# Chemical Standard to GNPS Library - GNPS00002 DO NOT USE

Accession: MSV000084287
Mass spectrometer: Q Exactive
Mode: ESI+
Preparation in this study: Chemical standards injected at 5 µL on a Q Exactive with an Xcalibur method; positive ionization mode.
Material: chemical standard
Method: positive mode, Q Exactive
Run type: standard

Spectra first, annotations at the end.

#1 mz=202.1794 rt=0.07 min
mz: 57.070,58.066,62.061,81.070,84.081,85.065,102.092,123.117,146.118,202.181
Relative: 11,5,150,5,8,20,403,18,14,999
label: -,-,C2H8NO+,C6H9+,C5H10N+ tetrahydropyridinium (piperidine type),C5H9O+,C5H12NO+,C9H15+,C7H16NO2+,precursor
#2 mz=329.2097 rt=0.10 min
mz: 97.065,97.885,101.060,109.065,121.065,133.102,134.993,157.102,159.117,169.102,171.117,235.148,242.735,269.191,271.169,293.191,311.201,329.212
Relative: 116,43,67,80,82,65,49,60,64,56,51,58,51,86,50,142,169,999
label: C6H9O+,-,C5H9O2+,C7H9O+,C8H9O+,C10H13+,-,C12H13+,C12H15+,C13H13+,C13H15+,-,-,C19H25O+,C18H23O2+,C21H25O+,C21H27O2+,precursor

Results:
1 (202.1794): 4-Hydroxy-1-(2-hydroxyethyl)-2,2,6,6-tetramethylpiperidine, C11H23NO2, [M+H]+, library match (level 2). SMILES C1(C)(C)CC(O)CC(C)(C)N1CCO
2 (329.2097): Composition C21H29O3+; not identified further.
